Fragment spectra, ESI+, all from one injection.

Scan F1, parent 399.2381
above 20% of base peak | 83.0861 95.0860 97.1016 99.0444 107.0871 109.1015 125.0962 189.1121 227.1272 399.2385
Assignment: Ion formula C21H35O7+; adduct and structure open. Observed at 4.2 min.
Peak formulas, by exact mass: 399.2385: C21H35O7+ precursor | 227.1272: C12H19O4+ (loss of C9H16O3) | 189.1121: C9H17O4+ | 125.0962: C8H13O+ | 109.1015: C8H13+ | 99.0444: C5H7O2+ | 97.1016: C7H13+ | 95.0860: C7H11+ | 83.0861: C6H11+

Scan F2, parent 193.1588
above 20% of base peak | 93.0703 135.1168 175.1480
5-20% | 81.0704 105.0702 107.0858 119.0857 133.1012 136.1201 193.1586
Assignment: Likely formula C13H20O ([M+H]+, ion C13H21O+). Observed at 4.4 min.
Candidates for C13H20O [M+H]+, with the chance of each: Ionone, CC(=O)C=CC1C(C)=CCCC1(C)C, p=0.10 | 1-(3-methyl-6-prop-1-en-2-ylcyclohex-2-en-1-yl)propan-2-one, C=C(C)C1CCC(C)=CC1CC(C)=O, p=0.05 | pseudoionone, CC(=O)C=CC=C(C)CCC=C(C)C, p=0.04 | none of these, p=0.81
Peak formulas, by exact mass: 193.1586: C13H21O+ precursor | 175.1480: C13H19+ (loss of H2O) | 135.1168: C10H15+ (loss of C3H6O) | 133.1012: C10H13+ (loss of C3H8O) | 119.0857: C9H11+ (loss of C4H10O) | 107.0858: C8H11+ (loss of C5H10O) | 105.0702: C8H9+ (loss of C5H12O) | 93.0703: C7H9+ (loss of C6H12O) | 81.0704: C6H9+ (loss of C7H12O)

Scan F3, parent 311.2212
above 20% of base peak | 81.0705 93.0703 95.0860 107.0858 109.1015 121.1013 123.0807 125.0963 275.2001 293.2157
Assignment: Ion formula C18H31O4+; adduct and structure open. Observed at 4.3 min.
Peak formulas, by exact mass: 275.2001: C18H27O2+ (loss of 2 H2O) | 125.0963: C8H13O+ (loss of C10H18O3) | 121.1013: C9H13+ (loss of C9H18O4) | 109.1015: C8H13+ | 107.0858: C8H11+ | 95.0860: C7H11+ | 93.0703: C7H9+ | 81.0705: C6H9+

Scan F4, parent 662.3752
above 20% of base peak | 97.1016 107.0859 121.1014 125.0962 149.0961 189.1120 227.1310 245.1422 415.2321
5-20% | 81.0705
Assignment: Ion formula C32H56NO13+; adduct and structure open. Another ion of the same compound would help confirm this. Observed at 4.5 min.
Peak formulas, by exact mass: 415.2321: C21H35O8+ | 245.1422: C15H19NO2+• | 227.1310: C15H17NO+• | 189.1120: C9H17O4+ | 149.0961: C10H13O+ | 125.0962: C8H13O+ | 121.1014: C9H13+ | 107.0859: C8H11+ | 97.1016: C7H13+ | 81.0705: C6H9+

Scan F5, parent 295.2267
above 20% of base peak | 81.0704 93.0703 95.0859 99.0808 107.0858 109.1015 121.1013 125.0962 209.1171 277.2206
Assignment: Likely formula C18H30O3 ([M+H]+, ion C18H31O3+). Observed at 4.4 min.
Peak formulas, by exact mass: 209.1171: C12H17O3+ (loss of C6H14) | 125.0962: C8H13O+ (loss of C10H18O2) | 121.1013: C9H13+ (loss of C9H18O3) | 109.1015: C8H13+ (loss of C10H18O3) | 107.0858: C8H11+ (loss of C10H20O3) | 99.0808: C6H11O+ (loss of C12H20O2) | 95.0859: C7H11+ | 93.0703: C7H9+ | 81.0704: C6H9+

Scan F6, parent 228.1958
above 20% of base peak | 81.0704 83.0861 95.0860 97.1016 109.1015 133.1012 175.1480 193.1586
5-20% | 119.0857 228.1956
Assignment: Ion formula C13H26NO2+; adduct and structure open. Observed at 4.2 min.
Peak formulas, by exact mass: 228.1956: C13H26NO2+ precursor | 193.1586: C13H21O+ (loss of H2O + NH3) | 175.1480: C13H19+ (loss of 2 H2O + NH3) | 133.1012: C10H13+ (loss of C3H13NO2) | 119.0857: C9H11+ (loss of C4H15NO2) | 109.1015: C8H13+ (loss of C5H13NO2) | 97.1016: C7H13+ (loss of C6H13NO2) | 95.0860: C7H11+ (loss of C6H15NO2) | 83.0861: C6H11+ (loss of C7H15NO2) | 81.0704: C6H9+ (loss of C7H17NO2)

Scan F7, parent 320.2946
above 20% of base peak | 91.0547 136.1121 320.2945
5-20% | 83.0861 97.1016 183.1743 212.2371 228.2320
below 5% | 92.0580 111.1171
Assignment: Ion formula C21H38NO+; adduct and structure open. Class: Benzene and substituted derivatives. Observed at 4.4 min.
Peak formulas, by exact mass: 320.2945: C21H38NO+ precursor | 228.2320: C14H30NO+ (loss of C7H8) | 212.2371: C14H30N+ (loss of C7H8O) | 183.1743: C12H23O+ (loss of C9H15N) | 136.1121: C9H14N+ (loss of C12H24O) | 111.1171: C8H15+ | 97.1016: C7H13+ | 91.0547: C7H7+ | 83.0861: C6H11+

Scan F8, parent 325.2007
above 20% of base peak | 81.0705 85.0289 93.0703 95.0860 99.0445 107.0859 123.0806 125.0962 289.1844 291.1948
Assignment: Likely formula C18H28O5 ([M+H]+, ion C18H29O5+). Observed at 4.2 min.
Candidates for C18H28O5 [M+H]+, with the chance of each: Hymeglusin, CC(=CC(=O)O)C=C(C)CC(C)CCCCC1OC(=O)C1CO, p=0.09 | CC12CC3OCCCC3OC1CC1OC3CCCOC3CC1O2, p=0.05 | none of these, p=0.86
Peak formulas, by exact mass: 125.0962: C8H13O+ | 107.0859: C8H11+ | 99.0445: C5H7O2+ | 95.0860: C7H11+ | 93.0703: C7H9+ | 85.0289: C4H5O2+ | 81.0705: C6H9+

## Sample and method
Source given for the study: environmental samples
Mass spectrometer: Q-Exactive
Preparation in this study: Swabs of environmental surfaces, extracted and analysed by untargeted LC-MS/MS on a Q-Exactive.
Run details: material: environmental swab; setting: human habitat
Project: MS Human Habitat Group 2
